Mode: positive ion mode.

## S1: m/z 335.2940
peak 95.0856 999 [C7H11+], peak 81.0700 770 [C6H9+], peak 109.1012 679 [C8H13+], peak 67.0546 516 [C5H7+], peak 335.2951 513 [C22H39O2+ (precursor)], peak 123.1168 222 [C9H15+], peak 69.0702 168 [C5H9+], peak 83.0856 165 [C6H11+], peak 85.1013 164 [C6H13+], peak 97.1012 155 [C7H13+], peak 113.0961 143 [C7H13O+], peak 121.1012 119 [C9H13+], peak 55.0547 102 [C4H7+], peak 135.1169 100 [C10H15+], peak 317.2834 100 [C22H37O+ (H2O lost)], peak 137.1325 94 [C10H17+ (C12H22O2 lost)], peak 93.0699 90 [C7H9+], peak 57.0704 88 [C4H9+]
What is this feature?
Composition C22H39O2+; not identified further. It comes off at 327 s.

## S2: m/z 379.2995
peak 379.2998 999 [C27H39O+ (precursor)], peak 159.0806 563 [C11H11O+], peak 95.0856 241 [C7H11+], peak 173.0962 196 [C12H13O+], peak 109.1012 173 [C8H13+], peak 209.1326 159 [C16H17+ (C11H22O lost)], peak 81.0700 134 [C6H9+], peak 187.1117 131 [C13H15O+ (C14H24 lost)], peak 227.1436 126 [C16H19O+ (C11H20 lost)], peak 161.0964 118 [C11H13O+], peak 123.1166 103 [C9H15+], peak 205.1952 98 [C15H25+ (C12H14O lost)], peak 83.0857 97 [C6H11+], peak 143.0856 87 [C11H11+], peak 201.1273 84 [C14H17O+ (C13H22 lost)], peak 183.1167 81 [C14H15+ (C13H24O lost)], peak 145.1015 80 [C11H13+], peak 171.1172 78 [C13H15+]
What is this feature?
Tentative composition C27H39O+. It comes off at 329 s.

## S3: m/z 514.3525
peak 454.3318 999 [C29H44NO3+ (C2H4O2 lost)], peak 236.1281 342 [C13H18NO3+], peak 234.1126 198 [C13H16NO3+], peak 59.0608 194, peak 276.1589 191 [C16H22NO3+], peak 248.1281 186 [C14H18NO3+], peak 455.3355 154, peak 95.0855 149 [C7H11+], peak 316.1905 135 [C19H26NO3+ (C12H22O2 lost)], peak 101.0710 120, peak 304.1898 118 [C18H26NO3+], peak 205.1952 118 [C15H25+], peak 330.2062 115 [C20H28NO3+ (C11H20O2 lost)], peak 109.1012 108 [C8H13+], peak 188.1068 97 [C12H14NO+], peak 190.1224 94 [C12H16NO+], peak 250.1439 89 [C14H20NO3+], peak 270.1851 76 [C18H24NO+]
Best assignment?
Likely formula C31H47NO5 ([M+H]+, ion C31H48NO5+). It comes off at 330 s.

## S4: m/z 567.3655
peak 567.3662 999 [C33H52NaO6+ (precursor)], peak 449.3029 651, peak 95.0855 113 [C7H11+], peak 367.3006 99 [C26H39O+], peak 107.0855 95 [C8H11+], peak 292.2991 89, peak 177.1638 85 [C13H21+], peak 149.0957 70 [C10H13O+], peak 81.0700 68 [C6H9+], peak 109.1013 68 [C8H13+], peak 141.0908 66 [C8H13O2+], peak 215.1428 66 [C15H19O+], peak 371.3231 64, peak 121.1013 61 [C9H13+], peak 123.1169 60 [C9H15+], peak 450.3054 59, peak 189.1279 56 [C13H17O+], peak 217.1595 55 [C15H21O+]
Which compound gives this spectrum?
Likely formula C33H52O6 ([M+Na]+, ion C33H52NaO6+). It comes off at 330 s.

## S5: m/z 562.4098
peak 427.3210 999 [C28H43O3+ (C5H13NO3 lost)], peak 367.2999 996 [C26H39O+ (C7H17NO5 lost)], peak 95.0856 353 [C7H11+], peak 456.3470 322 [C29H46NO3+ (C4H10O3 lost)], peak 201.1273 299 [C14H17O+], peak 177.1637 292 [C13H21+], peak 385.3106 267 [C26H41O2+ (C7H15NO4 lost)], peak 109.1012 257 [C8H13+], peak 189.1274 247 [C13H17O+], peak 457.3513 225 [C26H49O6+ (C7H7N lost)], peak 424.3219 211, peak 215.1434 207 [C15H19O+], peak 123.1168 193 [C9H15+], peak 203.1432 187 [C14H19O+], peak 189.1637 185 [C14H21+], peak 163.1482 183 [C12H19+], peak 217.1592 169 [C15H21O+], peak 205.1950 167 [C15H25+]
Identity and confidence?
Composition C33H56NO6+; not identified further. It comes off at 330 s.

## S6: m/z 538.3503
peak 538.3507 999 [C31H49NNaO5+ (precursor)], peak 282.2779 124 [C18H36NO+], peak 479.3129 61 [C29H44NaO4+ (C2H5NO lost)], peak 478.3285 59 [C29H45NNaO3+ (C2H4O2 lost)], peak 497.3235 47 [C29H46NaO5+ (C2H3N lost)], peak 281.2943 39, peak 480.3156 33, peak 299.3046 30, peak 283.2827 29, peak 446.3039 24, peak 109.1013 14 [C8H13+], peak 437.3037 13, peak 419.2917 12 [C27H40NaO2+ (C4H9NO3 lost)], peak 95.0855 12 [C7H11+], peak 382.3193 11, peak 177.1636 11 [C13H21+], peak 400.3300 9, peak 81.0699 8 [C6H9+]
What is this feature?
Composition C31H49NNaO5+; not identified further. This ion alone may not settle the call. It comes off at 331 s.

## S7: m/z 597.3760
peak 597.3767 999 [C34H54NaO7+ (precursor)], peak 479.3134 127, peak 140.0681 61, peak 141.0523 42 [C5H10NaO3+], peak 419.2920 19 [C27H40NaO2+ (C7H14O5 lost)], peak 480.3170 19, peak 95.0857 16 [C7H11+], peak 69.0701 12 [C5H9+], peak 140.0818 11, peak 122.0811 11, peak 81.0700 6 [C6H9+], peak 109.1011 5 [C8H13+], peak 537.3514 5
Annotation?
Likely formula C34H54O7 ([M+Na]+, ion C34H54NaO7+). It comes off at 331 s.
Chance of each structure for C34H54O7 [M+Na]+: CCC(O)CC(=O)OC1CC2C3(C)CCC4C(C)(CC)CCCC4(C)C3CC(OC(C)=O)C2(C)C(C=O)C1C(C)=O (0.17); CCOC1CC2C3(C)CCC4C(C)(CC)CCCC4(C)C3CC(OC(=O)CC(O)CC)C2(C)C2=C1C(C)(O)OC2=O (0.06); other (0.77)

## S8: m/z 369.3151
peak 369.3157 999 [C26H41O+ (precursor)], peak 177.1638 697 [C13H21+ (C13H20O lost)], peak 95.0855 675 [C7H11+], peak 109.1012 457 [C8H13+], peak 173.1325 438 [C13H17+ (C13H24O lost)], peak 351.3046 389 [C26H39+ (H2O lost)], peak 81.0700 373 [C6H9+], peak 203.1795 341 [C15H23+ (C11H18O lost)], peak 123.1168 323 [C9H15+], peak 121.1011 286 [C9H13+], peak 107.0855 281 [C8H11+], peak 159.1169 273 [C12H15+], peak 163.1481 269 [C12H19+], peak 217.1587 269 [C15H21O+ (C11H20 lost)], peak 175.1482 262 [C13H19+ (C13H22O lost)], peak 125.0961 240 [C8H13O+], peak 147.1168 237 [C11H15+], peak 133.1011 229 [C10H13+]
Which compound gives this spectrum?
Composition C26H41O+; not identified further. It comes off at 332 s.

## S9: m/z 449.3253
peak 371.2941 999 [C25H39O2+ (C2H6O3 lost)], peak 205.1953 774 [C15H25+], peak 95.0856 762 [C7H11+], peak 315.2676 537 [C22H35O+ (C5H10O4 lost)], peak 109.1010 518 [C8H13+], peak 372.2977 468, peak 389.3046 466 [C25H41O3+ (C2H4O2 lost)], peak 177.1641 430 [C13H21+], peak 155.0107 420, peak 81.0701 405 [C6H9+], peak 123.1169 399 [C9H15+], peak 163.1480 319 [C12H19+], peak 135.1166 319 [C10H15+], peak 83.0856 308 [C6H11+], peak 121.1012 307 [C9H13+], peak 151.1482 301 [C11H19+], peak 271.2415 292 [C20H31+ (C7H14O5 lost)], peak 107.0856 291 [C8H11+]
What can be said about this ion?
Composition C27H45O5+; not identified further. It comes off at 332 s.

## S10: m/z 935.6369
peak 479.3130 999 [C29H44NaO4+], peak 419.2921 152 [C27H40NaO2+], peak 480.3164 130
Identity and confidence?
Composition C58H88NaO8+; not identified further. This ion alone may not settle the call. It comes off at 332 s.

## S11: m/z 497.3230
peak 497.3238 999 [C29H46NaO5+ (precursor)], peak 437.3025 529 [C27H42NaO3+ (C2H4O2 lost)], peak 393.3130 187 [C26H42NaO+ (C3H4O4 lost)], peak 438.3062 66, peak 436.2898 34, peak 394.3175 24
Which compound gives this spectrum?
Likely formula C29H46O5 ([M+Na]+, ion C29H46NaO5+). It comes off at 332 s.

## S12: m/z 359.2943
peak 189.1638 999 [C14H21+ (C10H18O2 lost)], peak 177.1640 212 [C13H21+ (C11H18O2 lost)], peak 359.2937 146 [C24H39O2+ (precursor)], peak 133.1012 145 [C10H13+], peak 95.0856 142 [C7H11+], peak 119.0856 115 [C9H11+], peak 203.1793 105 [C15H23+ (C9H16O2 lost)], peak 261.1851 104 [C17H25O2+ (C7H14 lost)], peak 109.1012 103 [C8H13+], peak 163.1484 99 [C12H19+ (C12H20O2 lost)], peak 147.1169 96 [C11H15+], peak 161.1324 93 [C12H17+ (C12H22O2 lost)], peak 121.1011 91 [C9H13+], peak 107.0855 87 [C8H11+], peak 81.0701 78 [C6H9+], peak 135.1166 59 [C10H15+], peak 190.1673 57, peak 217.1954 54 [C16H25+ (C8H14O2 lost)]
Annotation?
Composition C24H39O2+; not identified further. Likely class: Steroids and steroid derivatives. It comes off at 333 s.

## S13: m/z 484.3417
peak 136.0757 999 [C8H10NO+], peak 392.2949 784 [C27H38NO+ (C3H8O3 lost)], peak 452.3158 204 [C29H42NO3+ (CH4O lost)], peak 484.3433 204 [C30H46NO4+ (precursor)], peak 240.1384 202 [C16H18NO+], peak 154.0863 169 [C8H12NO2+], peak 226.1229 160 [C15H16NO+], peak 177.1640 154 [C13H21+], peak 214.1226 147 [C14H16NO+], peak 95.0855 147 [C7H11+], peak 242.1535 131 [C16H20NO+], peak 424.3227 104 [C28H42NO2+ (C2H4O2 lost)], peak 109.1012 103 [C8H13+], peak 203.1797 102 [C15H23+], peak 254.1538 100 [C17H20NO+], peak 163.1482 97 [C12H19+], peak 108.0807 95 [C7H10N+], peak 172.0758 95 [C11H10NO+]
What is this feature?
Composition C30H46NO4+; not identified further. It comes off at 333 s.

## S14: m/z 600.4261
peak 482.3633 999 [C31H48NO3+ (C5H10O3 lost)], peak 600.4269 396 [C36H58NO6+ (precursor)], peak 210.1124 231 [C11H16NO3+], peak 114.0549 225 [C5H8NO2+], peak 156.0659 155 [C7H10NO3+], peak 483.3676 150, peak 351.3030 140 [C26H39+], peak 95.0855 113 [C7H11+], peak 59.0609 111, peak 109.1010 94 [C8H13+], peak 397.3120 71 [C27H41O2+], peak 205.1960 70 [C15H25+], peak 337.2899 58 [C25H37+], peak 123.1174 55 [C9H15+], peak 264.1605 51 [C15H22NO3+], peak 133.1018 49 [C10H13+], peak 58.0295 46 [C2H4NO+], peak 369.3156 43 [C26H41O+]
Annotation?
Composition C36H58NO6+; not identified further. It comes off at 333 s.

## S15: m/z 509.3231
peak 509.3239 999 [C30H46NaO5+ (precursor)], peak 449.3026 462 [C28H42NaO3+ (C2H4O2 lost)], peak 367.2997 163 [C26H39O+ (C4H7NaO4 lost)], peak 95.0855 157 [C7H11+], peak 109.1012 119 [C8H13+], peak 177.1639 98 [C13H21+], peak 189.1274 92 [C13H17O+], peak 215.1431 91 [C15H19O+], peak 123.1168 85 [C9H15+], peak 217.1588 85 [C15H21O+], peak 81.0700 79 [C6H9+], peak 147.0805 78 [C10H11O+], peak 161.0962 70 [C11H13O+], peak 201.1274 68 [C14H17O+], peak 189.1636 67 [C14H21+], peak 163.1481 62 [C12H19+], peak 111.0804 61 [C7H11O+], peak 385.3105 60 [C26H41O2+ (C4H5NaO3 lost)]
What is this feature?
Likely formula C30H46O5 ([M+Na]+, ion C30H46NaO5+). It comes off at 334 s.

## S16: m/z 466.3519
peak 389.3051 999 [C25H41O3+ (C2H7NO2 lost)], peak 205.1951 803 [C15H25+], peak 315.2680 433 [C22H35O+ (C5H13NO4 lost)], peak 329.2835 348 [C23H37O+ (C4H11NO4 lost)], peak 347.2946 324 [C23H39O2+ (C4H9NO3 lost)], peak 95.0855 294 [C7H11+], peak 371.2945 216 [C25H39O2+ (C2H9NO3 lost)], peak 109.1012 207 [C8H13+], peak 407.2923 183, peak 311.2727 150, peak 151.1482 150 [C11H19+], peak 81.0700 135 [C6H9+], peak 123.1168 131 [C9H15+], peak 353.2838 118 [C25H37O+ (C2H11NO4 lost)], peak 121.1012 115 [C9H13+], peak 390.3088 114, peak 177.1638 111 [C13H21+], peak 149.1326 106 [C11H17+]
Best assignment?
Likely formula C27H44O5 ([M+NH4]+, ion C27H48NO5+). It comes off at 334 s.

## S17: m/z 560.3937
peak 397.3102 999 [C27H41O2+ (C6H13NO4 lost)], peak 395.2944 591 [C27H39O2+ (C6H15NO4 lost)], peak 560.3945 452 [C33H54NO6+ (precursor)], peak 379.3000 290 [C27H39O+ (C6H15NO5 lost)], peak 205.1951 276 [C15H25+], peak 95.0855 275 [C7H11+], peak 492.4040 225, peak 175.0755 224 [C11H11O2+], peak 109.1013 214 [C8H13+], peak 151.1481 170 [C11H19+], peak 189.0909 153 [C12H13O2+], peak 137.1327 150 [C10H17+], peak 74.0967 142, peak 123.1167 142 [C9H15+], peak 245.1532 116 [C16H21O2+], peak 177.1636 106 [C13H21+], peak 81.0700 102 [C6H9+], peak 396.2965 97
Identity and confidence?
Composition C33H54NO6+; not identified further. It comes off at 335 s.

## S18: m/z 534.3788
peak 397.3101 999 [C27H41O2+ (C4H11NO4 lost)], peak 133.1011 421 [C10H13+], peak 95.0855 341 [C7H11+], peak 109.1011 332 [C8H13+], peak 177.1637 323 [C13H21+], peak 245.1534 301 [C16H21O2+], peak 219.1381 274 [C14H19O2+], peak 233.1535 211 [C15H21O2+], peak 151.1481 208 [C11H19+], peak 177.0910 206 [C11H13O2+], peak 457.3312 184 [C29H45O4+ (C2H7NO2 lost)], peak 123.1167 180 [C9H15+], peak 163.1481 178 [C12H19+], peak 351.3047 153 [C26H39+ (C5H13NO6 lost)], peak 398.3135 152, peak 81.0700 152 [C6H9+], peak 173.1325 143 [C13H17+], peak 231.1380 140 [C15H19O2+]
Which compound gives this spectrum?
Likely formula C31H48O6 ([M+NH4]+, ion C31H52NO6+). Likely class: Prenol lipids. It comes off at 337 s.

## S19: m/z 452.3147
peak 452.3162 999 [C29H42NO3+ (precursor)], peak 95.0855 175 [C7H11+], peak 424.3206 145 [C28H42NO2+ (CO lost)], peak 232.0964 133 [C13H14NO3+], peak 186.0914 118 [C12H12NO+], peak 109.1012 113 [C8H13+], peak 81.0701 105 [C6H9+], peak 246.1121 96 [C14H16NO3+], peak 300.1592 93 [C18H22NO3+ (C11H20 lost)], peak 180.0654 76 [C9H10NO3+], peak 177.1636 75 [C13H21+], peak 123.1168 63 [C9H15+], peak 89.0596 61, peak 393.2769 60 [C27H37O2+ (C2H5NO lost)], peak 83.0855 59 [C6H11+], peak 168.0656 57 [C8H10NO3+], peak 121.1012 56 [C9H13+], peak 135.1167 55 [C10H15+]
Best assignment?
Composition C29H42NO3+; not identified further. It comes off at 338 s.

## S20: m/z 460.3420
peak 383.2946 999 [C26H39O2+ (C2H7NO2 lost)], peak 205.1951 286 [C15H25+], peak 191.1793 241 [C14H23+], peak 191.1066 209 [C12H15O2+], peak 219.1380 168 [C14H19O2+], peak 109.1011 158 [C8H13+], peak 233.1535 153 [C15H21O2+], peak 179.1066 152 [C11H15O2+], peak 177.0909 143 [C11H13O2+], peak 95.0855 141 [C7H11+], peak 384.2979 120, peak 123.1167 100 [C9H15+], peak 217.1223 99 [C14H17O2+], peak 259.1689 94 [C17H23O2+], peak 273.1844 94 [C18H25O2+ (C10H21NO2 lost)], peak 137.1324 90 [C10H17+], peak 203.1065 86 [C13H15O2+], peak 247.1690 80 [C16H23O2+]
Identity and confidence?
Composition C28H46NO4+; not identified further. It comes off at 338 s.

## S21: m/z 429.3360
peak 369.3152 999 [C26H41O+ (C2H4O2 lost)], peak 177.1637 685 [C13H21+], peak 95.0855 454 [C7H11+], peak 173.1324 384 [C13H17+], peak 109.1011 321 [C8H13+], peak 81.0700 283 [C6H9+], peak 351.3048 262 [C26H39+ (C2H6O3 lost)], peak 125.0960 251 [C8H13O+], peak 217.1588 212, peak 121.1011 207 [C9H13+], peak 107.0855 198 [C8H11+], peak 105.0698 192 [C8H9+], peak 159.1168 189 [C12H15+], peak 123.1167 183 [C9H15+], peak 147.1167 169 [C11H15+], peak 203.1794 164 [C15H23+], peak 187.1482 162 [C14H19+], peak 133.1012 161 [C10H13+]
Identity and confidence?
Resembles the [M+H]+ spectrum of 2a-Acetoxy-3,22-stictandione (CC(=O)OC1CC2(C)C(CCC3(C)C2CCC2C4(C)CCC(C)(C)C(=O)C4CCC23C)C(C)(C)C1=O, m/z 499.3782); the precursor differs by -C4H6O. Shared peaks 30, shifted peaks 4. Ion C28H45O3+, neutral C28H44O3. The scaffold is a hypothesis. It comes off at 338 s.

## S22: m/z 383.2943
peak 383.2944 999 [C26H39O2+ (precursor)], peak 191.1794 710 [C14H23+ (C12H16O2 lost)], peak 177.0910 547 [C11H13O2+], peak 95.0855 538 [C7H11+], peak 109.1012 532 [C8H13+], peak 205.1951 402 [C15H25+ (C11H14O2 lost)], peak 123.1168 357 [C9H15+], peak 137.1325 347 [C10H17+], peak 179.1066 308 [C11H15O2+], peak 217.1224 298 [C14H17O2+ (C12H22 lost)], peak 203.1066 292 [C13H15O2+ (C13H24 lost)], peak 121.1012 276 [C9H13+], peak 219.1381 276 [C14H19O2+ (C12H20 lost)], peak 81.0700 275 [C6H9+], peak 191.1066 271 [C12H15O2+ (C14H24 lost)], peak 107.0855 240 [C8H11+], peak 135.1168 235 [C10H15+], peak 205.1224 233 [C13H17O2+ (C13H22 lost)]
What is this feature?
Composition C26H39O2+; not identified further. Co-elutes with S20, which gives this ion as a fragment: possibly formed in the source. It comes off at 339 s.

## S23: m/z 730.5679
peak 103.0754 999 [C5H11O2+], peak 59.0496 972 [C3H7O+], peak 89.0598 576 [C4H9O2+], peak 71.0858 384 [C5H11+], peak 57.0704 377 [C4H9+], peak 147.1017 314 [C7H15O3+], peak 85.1013 262 [C6H13+], peak 133.0860 229 [C6H13O3+], peak 117.0909 164 [C6H13O2+], peak 73.0649 126 [C4H9O+], peak 97.1014 91 [C7H13+], peak 177.1131 75 [C8H17O4+], peak 87.0443 71 [C4H7O2+], peak 447.3486 70, peak 69.0703 62 [C5H9+], peak 83.0858 61 [C6H11+], peak 285.2791 37
What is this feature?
Likely formula C37H76O12 ([M+NH4]+, ion C37H80NO12+). Likely class: Organooxygen compounds. It comes off at 339 s.
Chance of each structure for C37H76O12 [M+NH4]+: CCCCCCCCCCCCCCOCCOCCOCCOCCOCCOCCOCCOCCOCCOCCOCCOC (in silico) (0.19); CCCCCCCCCCCCCCCOCCOCCOCCOCCOCCOCCOCCOCCOCCOCCOCCO (0.05); other (0.76)

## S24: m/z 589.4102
peak 379.2997 999 [C27H39O+], peak 397.3103 359 [C27H41O2+ (C8H16O5 lost)], peak 95.0856 216 [C7H11+], peak 127.0755 202 [C7H11O2+], peak 109.1012 181 [C8H13+], peak 177.1639 177 [C13H21+], peak 59.0608 171, peak 81.0702 162 [C6H9+], peak 173.0962 153 [C12H13O+], peak 205.1945 145 [C15H25+], peak 227.1429 141 [C16H19O+], peak 337.2897 127 [C25H37+], peak 163.1480 116 [C12H19+], peak 380.3026 96, peak 159.0809 96 [C11H11O+], peak 339.2682 95 [C24H35O+], peak 123.1168 93 [C9H15+], peak 121.1011 86 [C9H13+]
Annotation?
Likely formula C35H56O7 ([M+H]+, ion C35H57O7+). It comes off at 341 s.

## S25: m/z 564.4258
peak 369.3152 999 [C26H41O+ (C7H17NO5 lost)], peak 351.3053 262, peak 370.3197 146, peak 95.0855 125 [C7H11+], peak 386.3141 98, peak 109.1012 87 [C8H13+], peak 177.1637 87 [C13H21+], peak 309.2571 86 [C23H33+], peak 564.4324 86 [C33H58NO6+ (precursor)], peak 193.1586 85 [C13H21O+], peak 81.0700 70 [C6H9+], peak 121.1012 68 [C9H13+], peak 89.0597 63, peak 107.0854 62 [C8H11+], peak 173.1329 61 [C13H17+], peak 135.1171 38, peak 122.0810 37, peak 217.1586 37
What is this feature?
Likely formula C33H54O6 ([M+NH4]+, ion C33H58NO6+). It comes off at 341 s.

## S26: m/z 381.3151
peak 69.0702 999 [C5H9+], peak 381.3170 697 [C27H41O+ (precursor)], peak 111.1170 470 [C8H15+], peak 109.1011 326 [C8H13+], peak 95.0855 292 [C7H11+], peak 81.0699 221 [C6H9+], peak 80.9480 210, peak 251.1796 178 [C19H23+ (C8H18O lost)], peak 363.3045 175 [C27H39+ (H2O lost)], peak 175.1121 163 [C12H15O+], peak 121.1015 99 [C9H13+], peak 205.1959 95 [C15H25+ (C12H16O lost)], peak 55.0548 93 [C4H7+], peak 189.0061 91, peak 211.1485 90 [C16H19+ (C11H22O lost)], peak 229.1586 77 [C16H21O+ (C11H20 lost)], peak 163.1485 77 [C12H19+], peak 83.0856 75 [C6H11+]
Identity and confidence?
Composition C27H41O+; not identified further. It comes off at 342 s.

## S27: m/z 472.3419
peak 395.2945 999 [C27H39O2+ (C2H7NO2 lost)], peak 205.1953 576 [C15H25+], peak 95.0856 260 [C7H11+], peak 109.1012 205 [C8H13+], peak 177.1638 167 [C13H21+], peak 217.1952 165 [C16H25+], peak 396.2988 155, peak 229.1224 152 [C15H17O2+], peak 175.0754 151 [C11H11O2+], peak 135.1168 137 [C10H15+], peak 123.1167 137 [C9H15+], peak 177.0918 137 [C11H13O2+], peak 271.1694 124 [C18H23O2+], peak 189.0909 124 [C12H13O2+], peak 121.1012 117 [C9H13+], peak 191.1065 113 [C12H15O2+], peak 217.1223 109 [C14H17O2+], peak 149.1327 105 [C11H17+]
Identity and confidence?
Likely formula C29H42O4 ([M+NH4]+, ion C29H46NO4+). It comes off at 342 s.

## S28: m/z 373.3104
peak 89.0598 999, peak 189.1639 753 [C14H21+ (C11H20O2 lost)], peak 95.0856 724 [C7H11+], peak 73.0287 698 [C3H5O2+], peak 315.2687 627 [C22H35O+ (C3H6O lost)], peak 133.0859 627, peak 109.1012 580 [C8H13+], peak 373.3081 571 [C25H41O2+ (precursor)], peak 177.1639 566 [C13H21+ (C12H20O2 lost)], peak 313.2885 493 [C23H37+ (C2H4O2 lost)], peak 163.1483 436 [C12H19+], peak 355.3009 432 [C25H39O+ (H2O lost)], peak 161.1325 420 [C12H17+], peak 135.1170 407 [C10H15+], peak 81.0701 400 [C6H9+], peak 273.2571 396 [C20H33+ (C5H8O2 lost)], peak 151.1481 367 [C11H19+], peak 149.1327 358 [C11H17+]
Annotation?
Composition C25H41O2+; not identified further. It comes off at 343 s.

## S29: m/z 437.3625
peak 419.3521 999 [C27H47O3+ (H2O lost)], peak 401.3416 921 [C27H45O2+ (2 H2O lost)], peak 165.1275 554 [C11H17O+], peak 71.0858 280 [C5H11+], peak 373.3466 246 [C26H45O+ (CH2O2 + H2O lost)], peak 95.0855 218 [C7H11+], peak 99.0805 202 [C6H11O+], peak 81.0700 189 [C6H9+], peak 293.2835 140 [C20H37O+ (C7H12O3 lost)], peak 119.0856 135 [C9H11+], peak 420.3554 133, peak 109.1013 132 [C8H13+], peak 69.0702 131 [C5H9+], peak 402.3455 125, peak 161.1326 109 [C12H17+], peak 109.0648 106 [C7H9O+], peak 105.0698 102 [C8H9+], peak 133.1010 96 [C10H13+]
What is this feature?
Composition C27H49O4+; not identified further. It comes off at 344 s.

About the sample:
Source given for the study: environmental samples
Mass spectrometer: Q Exactive
Preparation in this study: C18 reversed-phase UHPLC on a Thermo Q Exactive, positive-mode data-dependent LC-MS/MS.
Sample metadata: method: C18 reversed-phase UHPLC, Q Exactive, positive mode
Project: EMP 500 Metabolomics
